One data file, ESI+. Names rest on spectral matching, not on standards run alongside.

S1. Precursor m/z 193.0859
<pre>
(149.0600, 100) [C9H9O2+ (loss of C2H4O)]
(105.0337, 98) [C7H5O+ (loss of C4H8O2)]
(133.1013, 10)
(175.1489, 8)
(95.0857, 8) [C7H11+ (loss of C4H2O3)]
(81.0702, 6) [C6H9+]
(119.0857, 5) [C9H11+ (loss of C2H2O3)]
(147.1171, 5)
(93.0700, 5) [C7H9+]
(95.0494, 5) [C6H7O+ (loss of C5H6O2)]
(135.1168, 5)
(109.1012, 4) [C8H13+ (loss of C3O3)]
(193.0862, 4) [C11H13O3+ (precursor)]
(149.0239, 4)
(105.0699, 4)
(107.0857, 4)
(175.1125, 3)
</pre>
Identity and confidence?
Composition C11H13O3+; not identified further. Elutes at 5.4 min.

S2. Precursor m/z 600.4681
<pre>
(89.0599, 100) [C4H9O2+]
(133.0860, 59) [C6H13O3+]
(57.0704, 37) [C4H9+]
(71.0859, 37) [C5H11+]
(85.1014, 29) [C6H13+]
(177.1123, 18) [C8H17O4+]
(87.0443, 7) [C4H7O2+]
(99.1169, 7) [C7H15+]
(117.0911, 7) [C6H13O2+]
(111.1170, 6) [C8H15+]
(73.0652, 5) [C4H9O+]
(97.1013, 5) [C7H13+]
(69.0703, 4) [C5H9+]
(301.2744, 4) [C18H37O3+]
(221.1387, 4) [C10H21O5+]
(415.2549, 4) [C18H39O10+]
(113.1324, 3) [C8H17+]
(583.4421, 3) [C30H63O10+ (loss of NH3)]
(257.2479, 3) [C16H33O2+]
</pre>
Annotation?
C30H62O10, seen as [M+NH4]+. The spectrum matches Polidocanol, CCCCCCCCCCCCOCCOCCOCCOCCOCCOCCOCCOCCOCCO (MSI level 2). Branching and double-bond position are not determined by this spectrum. Compound class: Organooxygen compounds. Elutes at 5.6 min.

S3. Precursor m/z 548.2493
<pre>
(163.0755, 100) [C10H11O2+]
(149.0599, 73) [C9H9O2+]
(105.0336, 37) [C7H5O+]
(193.0859, 9) [C11H13O3+]
(351.1449, 7) [C18H23O7+]
(184.0735, 7)
(113.0598, 5) [C6H9O2+]
(227.1283, 3)
</pre>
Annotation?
C28H38NO10+; most likely C28H34O10 as [M+NH4]+. No structure assigned. Likely class: Benzene and substituted derivatives. Elutes at 5.3 min.

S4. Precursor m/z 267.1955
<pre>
(267.1957, 100) [C16H27O3+ (precursor)]
(167.1068, 89) [C10H15O2+]
(55.0548, 23) [C4H7+]
(83.0858, 21) [C6H11+]
(71.0859, 19) [C5H11+]
(111.0442, 15) [C6H7O2+]
(81.0701, 14) [C6H9+]
(95.0493, 12) [C6H7O+]
(99.0805, 11) [C6H11O+]
(83.0494, 11) [C5H7O+]
(95.0854, 11) [C7H11+]
(249.1853, 11) [C16H25O2+ (loss of H2O)]
(149.0963, 8) [C10H13O+]
(93.0700, 8) [C7H9+]
(131.0855, 7) [C10H11+]
(109.1012, 7) [C8H13+]
(139.1121, 6) [C9H15O+]
(57.0703, 6) [C4H9+]
(209.1179, 6) [C12H17O3+ (loss of C4H10)]
(67.0546, 6) [C5H7+]
(121.1013, 5) [C9H13+]
(141.0908, 5) [C8H13O2+]
(107.0854, 5) [C8H11+]
(197.0121, 5)
(69.0702, 5) [C5H9+]
(119.0855, 5) [C9H11+]
(79.0543, 5) [C6H7+]
(105.0701, 4) [C8H9+]
(81.0337, 4) [C5H5O+]
(151.1119, 4) [C10H15O+]
(91.0541, 4) [C7H7+]
(249.1471, 4)
(97.0647, 4) [C6H9O+]
(109.0647, 4) [C7H9O+]
(133.1014, 3)
(179.1072, 3)
</pre>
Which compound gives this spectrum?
Composition C16H27O3+; not identified further. Elutes at 5.3 min.

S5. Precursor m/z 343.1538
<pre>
(163.0754, 100) [C10H11O2+]
(105.0335, 77) [C7H5O+]
(57.0704, 12) [C4H9+]
(125.0597, 7) [C7H9O2+]
(79.0544, 7) [C6H7+]
(107.0492, 7) [C7H7O+]
(213.0755, 6) [C10H13O5+]
(153.0546, 5) [C8H9O3+]
(143.0698, 5) [C7H11O3+]
(127.1117, 4) [C8H15O+]
(143.0337, 4) [C6H7O4+]
(125.0957, 4)
(171.0655, 4)
(83.0492, 3)
(109.1015, 3)
(83.0855, 3)
(97.0649, 3)
</pre>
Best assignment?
Composition C20H23O5+; not identified further. Elutes at 5.3 min.

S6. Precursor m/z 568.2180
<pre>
(149.0599, 100) [C9H9O2+]
(193.0861, 20) [C11H13O3+]
(105.0336, 14) [C7H5O+]
</pre>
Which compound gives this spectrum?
C30H34NO10+; most likely C30H30O10 as [M+NH4]+. No structure assigned. Elutes at 5.3 min.
Chance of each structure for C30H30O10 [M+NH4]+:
  O=C(OCCOCCOC(=O)c1ccccc1C(=O)OCCOCCOC(=O)c1ccccc1)c1ccccc1 (in silico) (0.19)
  something else (0.81)

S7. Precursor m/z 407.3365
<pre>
(89.0599, 100)
(57.0704, 57) [C4H9+]
(133.0860, 52)
(71.0859, 48) [C5H11+]
(85.1014, 35) [C6H13+]
(239.1490, 15) [C10H23O6+]
(177.1123, 9)
(99.1170, 5) [C7H15+]
(111.1170, 5) [C8H15+]
(97.1013, 5) [C7H13+]
(69.0703, 5) [C5H9+]
(407.3346, 4) [C22H47O6+ (precursor)]
(151.0966, 4) [C6H15O4+]
</pre>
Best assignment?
C22H46O6, seen as [M+H]+. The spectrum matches Laureth-5, CCCCCCCCCCCCOCCOCCOCCOCCOCCO (MSI level 2). Chain isomers are possible. Class: Organic oxygen compounds > Organooxygen compounds. Elutes at 5.6 min.

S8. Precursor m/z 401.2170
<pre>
(187.0239, 100) [C7H7O6+]
(141.0183, 77) [C6H5O4+]
(169.0133, 55) [C7H5O5+]
(159.0290, 52) [C6H7O5+]
(215.0188, 26) [C8H7O7+]
(123.0077, 21)
(57.0704, 9) [C4H9+]
(243.0865, 7) [C11H15O6+]
(271.0815, 6) [C12H15O7+]
(225.0761, 5) [C11H13O5+]
(85.0287, 5) [C4H5O2+]
(97.0285, 4) [C5H5O2+]
(113.0234, 4)
</pre>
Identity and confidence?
C20H33O8+; most likely C20H32O8 as [M+H]+. No structure assigned. Likely class: Carboxylic acids and derivatives. Elutes at 5.6 min.

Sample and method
Species: Homo sapiens
Mass spectrometer: Q Exactive
Preparation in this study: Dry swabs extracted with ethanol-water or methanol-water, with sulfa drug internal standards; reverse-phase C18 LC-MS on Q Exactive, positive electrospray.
This injection: treatment: bacteriophage therapy with antibiotics; material: saliva swab; time: day 13; extract: methanol-water (4:1); clinical group: Staphylococcus aureus device infection; method: C18 reverse phase, positive ESI, Q Exactive
Title: Bacteriophage
